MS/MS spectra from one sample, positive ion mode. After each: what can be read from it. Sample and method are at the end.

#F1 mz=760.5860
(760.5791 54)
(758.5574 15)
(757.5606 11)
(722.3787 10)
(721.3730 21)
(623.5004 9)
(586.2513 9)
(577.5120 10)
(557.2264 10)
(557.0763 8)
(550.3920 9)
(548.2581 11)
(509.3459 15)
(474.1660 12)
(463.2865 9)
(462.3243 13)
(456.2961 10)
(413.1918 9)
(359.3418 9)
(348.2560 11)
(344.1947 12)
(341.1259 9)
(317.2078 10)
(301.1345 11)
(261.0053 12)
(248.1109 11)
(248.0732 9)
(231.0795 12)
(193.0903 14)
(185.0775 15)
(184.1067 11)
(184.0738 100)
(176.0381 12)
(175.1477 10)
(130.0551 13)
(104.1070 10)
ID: PC 34:1, C42H82NO8P, [M+H]+; phosphatidylcholine by its class-specific fragments. Eluted at 442 s.
Assigned peaks: 104.1070 = C5H14NO+; 175.1477 = C13H19+; 184.0738 = C5H15NO4P+; 348.2560 = C21H34NO3+; 760.5791 = C42H83NO8P+ precursor

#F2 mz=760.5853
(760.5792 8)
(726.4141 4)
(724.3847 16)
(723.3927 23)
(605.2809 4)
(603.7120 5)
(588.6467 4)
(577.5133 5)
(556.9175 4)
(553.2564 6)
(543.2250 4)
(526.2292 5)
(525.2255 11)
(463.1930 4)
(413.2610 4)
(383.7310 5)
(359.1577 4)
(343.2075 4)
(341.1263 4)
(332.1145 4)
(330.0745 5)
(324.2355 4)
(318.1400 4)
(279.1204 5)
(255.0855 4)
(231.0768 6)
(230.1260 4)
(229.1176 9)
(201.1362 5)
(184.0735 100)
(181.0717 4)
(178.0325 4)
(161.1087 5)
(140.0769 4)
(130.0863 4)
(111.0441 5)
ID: Fragments are those of a phosphatidylcholine. Mass fits PC 34:1, C42H82NO8P, as [M+H]+. Eluted at 458 s.
Assigned peaks: 111.0441 = C6H7O2+; 130.0863 = C6H12NO2+; 184.0735 = C5H15NO4P+; 231.0768 = C10H16O4P+; 760.5792 = C42H83NO8P+ precursor

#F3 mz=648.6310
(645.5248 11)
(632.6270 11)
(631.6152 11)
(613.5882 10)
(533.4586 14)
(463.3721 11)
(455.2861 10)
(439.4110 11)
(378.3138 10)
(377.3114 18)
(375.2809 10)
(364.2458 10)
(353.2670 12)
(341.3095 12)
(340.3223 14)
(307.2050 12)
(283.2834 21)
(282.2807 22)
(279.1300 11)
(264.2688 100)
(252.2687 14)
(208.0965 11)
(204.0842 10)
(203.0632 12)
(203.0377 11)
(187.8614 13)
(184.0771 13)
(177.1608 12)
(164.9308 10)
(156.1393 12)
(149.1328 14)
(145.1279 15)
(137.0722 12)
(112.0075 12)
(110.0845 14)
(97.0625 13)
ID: Cer 18:1;O2/24:1, C42H81NO3, [M+H]+; ceramide by its class-specific fragments. Eluted at 525 s.
Assigned peaks: 149.1328 = C11H17+; 156.1393 = C9H18NO+; 252.2687 = C17H34N+; 264.2688 = C18H34N+; 282.2807 = C18H36NO+; 340.3223 = C21H42NO2+; 439.4110 = C28H55O3+; 613.5882 = C42H77O2+

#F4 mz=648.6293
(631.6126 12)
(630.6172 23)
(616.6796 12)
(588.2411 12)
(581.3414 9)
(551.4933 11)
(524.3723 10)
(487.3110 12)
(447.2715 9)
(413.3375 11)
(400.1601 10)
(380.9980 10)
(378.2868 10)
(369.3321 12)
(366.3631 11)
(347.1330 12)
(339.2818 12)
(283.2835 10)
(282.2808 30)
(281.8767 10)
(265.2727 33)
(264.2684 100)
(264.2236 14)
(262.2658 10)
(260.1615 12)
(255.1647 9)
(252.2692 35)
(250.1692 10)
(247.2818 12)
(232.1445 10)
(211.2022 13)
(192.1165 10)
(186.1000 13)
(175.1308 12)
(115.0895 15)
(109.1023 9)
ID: Head-group and chain ions give ceramide: Cer 18:1;O2/24:1, C42H81NO3, [M+H]+. Eluted at 532 s.
Assigned peaks: 109.1023 = C8H13+; 252.2692 = C17H34N+; 264.2684 = C18H34N+; 282.2808 = C18H36NO+; 630.6172 = C42H80NO2+

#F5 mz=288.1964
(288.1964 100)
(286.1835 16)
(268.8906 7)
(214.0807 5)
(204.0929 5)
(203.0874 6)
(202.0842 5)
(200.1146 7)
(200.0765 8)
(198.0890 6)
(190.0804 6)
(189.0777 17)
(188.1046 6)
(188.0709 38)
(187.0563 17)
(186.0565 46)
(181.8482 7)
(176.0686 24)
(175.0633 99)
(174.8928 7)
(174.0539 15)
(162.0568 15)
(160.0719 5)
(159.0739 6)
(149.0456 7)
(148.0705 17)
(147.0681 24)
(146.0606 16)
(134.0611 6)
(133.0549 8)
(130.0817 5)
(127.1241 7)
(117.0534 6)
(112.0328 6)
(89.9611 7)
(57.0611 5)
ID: Composition C18H26NO2+; not identified further. Likely class: Quinolines and derivatives. Eluted at 554 s.
Assigned peaks: 134.0611 = C8H8NO+; 146.0606 = C9H8NO+; 174.0539 = C10H8NO2+; 188.0709 = C11H10NO2+; 288.1964 = C18H26NO2+ precursor

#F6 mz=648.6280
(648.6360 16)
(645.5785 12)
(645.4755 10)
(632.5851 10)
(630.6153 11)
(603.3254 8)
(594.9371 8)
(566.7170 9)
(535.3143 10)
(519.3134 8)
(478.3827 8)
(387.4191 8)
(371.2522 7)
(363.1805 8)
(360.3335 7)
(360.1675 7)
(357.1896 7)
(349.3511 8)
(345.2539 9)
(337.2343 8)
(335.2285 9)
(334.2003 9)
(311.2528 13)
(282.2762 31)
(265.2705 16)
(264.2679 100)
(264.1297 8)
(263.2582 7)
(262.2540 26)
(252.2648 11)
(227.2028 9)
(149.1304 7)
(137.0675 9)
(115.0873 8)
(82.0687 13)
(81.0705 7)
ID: Cer 18:1;O2/24:1, C42H81NO3, [M+H]+; ceramide by its class-specific fragments. Eluted at 631 s.
Assigned peaks: 81.0705 = C6H9+; 262.2540 = C18H32N+; 264.2679 = C18H34N+; 630.6153 = C42H80NO2+; 648.6360 = C42H82NO3+ precursor

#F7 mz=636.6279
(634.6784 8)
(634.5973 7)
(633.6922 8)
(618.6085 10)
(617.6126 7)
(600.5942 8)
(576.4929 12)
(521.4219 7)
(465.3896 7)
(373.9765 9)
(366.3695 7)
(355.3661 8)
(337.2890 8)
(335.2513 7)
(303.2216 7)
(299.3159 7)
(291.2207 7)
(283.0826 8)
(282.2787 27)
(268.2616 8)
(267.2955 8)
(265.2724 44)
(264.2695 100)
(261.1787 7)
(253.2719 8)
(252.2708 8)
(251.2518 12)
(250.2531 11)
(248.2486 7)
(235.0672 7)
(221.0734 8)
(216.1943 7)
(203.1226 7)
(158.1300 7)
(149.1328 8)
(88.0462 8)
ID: Level 3: Cer 18:1;O2/23:0 | C41H81NO3 | [M+H]+. Eluted at 641 s.
Assigned peaks: 149.1328 = C11H17+; 216.1943 = C12H26NO2+; 250.2531 = C17H32N+; 252.2708 = C17H34N+; 264.2695 = C18H34N+; 268.2616 = C17H34NO+; 282.2787 = C18H36NO+

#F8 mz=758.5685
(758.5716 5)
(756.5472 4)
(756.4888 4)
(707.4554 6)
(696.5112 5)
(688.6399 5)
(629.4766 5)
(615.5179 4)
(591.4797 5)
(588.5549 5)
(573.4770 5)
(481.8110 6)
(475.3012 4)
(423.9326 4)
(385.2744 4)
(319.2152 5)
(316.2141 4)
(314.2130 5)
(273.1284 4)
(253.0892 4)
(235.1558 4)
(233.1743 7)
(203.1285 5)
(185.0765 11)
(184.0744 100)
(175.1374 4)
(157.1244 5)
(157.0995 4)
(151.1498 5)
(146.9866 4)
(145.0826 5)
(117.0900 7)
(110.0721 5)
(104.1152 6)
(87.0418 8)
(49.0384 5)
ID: Lipid PC 34:2 (C42H80NO8P, [M+H]+); chains and positions are not fixed. Eluted at 677 s.
Assigned peaks: 117.0900 = C6H13O2+; 203.1285 = C10H19O4+; 233.1743 = C12H25O4+; 235.1558 = C11H23O5+; 273.1284 = C20H17O+; 314.2130 = C20H28NO2+; 316.2141 = C16H30NO5+; 588.5549 = C35H74NO5+; 758.5716 = C42H81NO8P+ precursor

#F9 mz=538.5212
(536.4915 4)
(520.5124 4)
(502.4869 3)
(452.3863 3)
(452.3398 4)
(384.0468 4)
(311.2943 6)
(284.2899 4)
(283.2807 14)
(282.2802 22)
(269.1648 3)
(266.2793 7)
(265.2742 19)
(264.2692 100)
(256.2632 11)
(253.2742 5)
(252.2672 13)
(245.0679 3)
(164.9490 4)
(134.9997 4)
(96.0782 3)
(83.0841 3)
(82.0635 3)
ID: Fragments are those of a ceramide. Mass fits Cer 18:1;O2/16:0, C34H67NO3, as [M+H]+. Eluted at 750 s.
Assigned peaks: 252.2672 = C17H34N+; 256.2632 = C16H34NO+; 264.2692 = C18H34N+; 282.2802 = C18H36NO+; 311.2943 = C20H39O2+

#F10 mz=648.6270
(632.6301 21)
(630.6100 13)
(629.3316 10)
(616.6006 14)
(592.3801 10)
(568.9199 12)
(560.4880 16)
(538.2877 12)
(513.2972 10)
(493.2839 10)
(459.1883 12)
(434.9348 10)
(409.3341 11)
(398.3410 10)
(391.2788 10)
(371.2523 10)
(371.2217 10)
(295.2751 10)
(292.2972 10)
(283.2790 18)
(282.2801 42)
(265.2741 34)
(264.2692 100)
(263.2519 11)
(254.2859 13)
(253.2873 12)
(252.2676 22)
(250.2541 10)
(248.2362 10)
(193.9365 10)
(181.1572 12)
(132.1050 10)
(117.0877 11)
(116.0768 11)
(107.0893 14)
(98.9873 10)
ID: [M+H]+ of Cer 18:1;O2/24:1, C42H81NO3 (rule-based lipid annotation). Eluted at 770 s.
Assigned peaks: 181.1572 = C12H21O+; 248.2362 = C17H30N+; 250.2541 = C17H32N+; 252.2676 = C17H34N+; 253.2873 = C18H37+; 254.2859 = C17H36N+; 264.2692 = C18H34N+; 282.2801 = C18H36NO+; 616.6006 = C41H78NO2+

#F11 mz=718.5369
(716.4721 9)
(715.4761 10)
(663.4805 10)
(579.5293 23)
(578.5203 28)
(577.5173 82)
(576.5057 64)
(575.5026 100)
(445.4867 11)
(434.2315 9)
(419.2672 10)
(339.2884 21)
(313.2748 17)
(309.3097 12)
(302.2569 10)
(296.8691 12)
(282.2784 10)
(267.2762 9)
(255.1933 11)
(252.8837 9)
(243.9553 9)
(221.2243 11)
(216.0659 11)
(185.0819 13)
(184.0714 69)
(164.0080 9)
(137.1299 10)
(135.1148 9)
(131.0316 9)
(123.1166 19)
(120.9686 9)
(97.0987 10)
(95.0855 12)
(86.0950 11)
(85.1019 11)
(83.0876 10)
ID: Composition C39H77NO8P+; not identified further. Eluted at 791 s.
Assigned peaks: 85.1019 = C6H13+; 95.0855 = C7H11+; 120.9686 = C2H2O4P+; 123.1166 = C9H15+; 185.0819 = C9H13O4+; 216.0659 = C12H10NO3+; 255.1933 = C15H27O3+; 282.2784 = C18H36NO+; 313.2748 = C19H37O3+; 339.2884 = C21H39O3+; 434.2315 = C20H37NO7P+; 575.5026 = C37H67O4+; 577.5173 = C37H69O4+

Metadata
Organism listed for the study: Homo sapiens
Acquired on: maXis
Preparation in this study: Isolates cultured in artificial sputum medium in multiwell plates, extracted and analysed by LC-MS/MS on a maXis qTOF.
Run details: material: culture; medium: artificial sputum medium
Title: CF Strains ASM Media
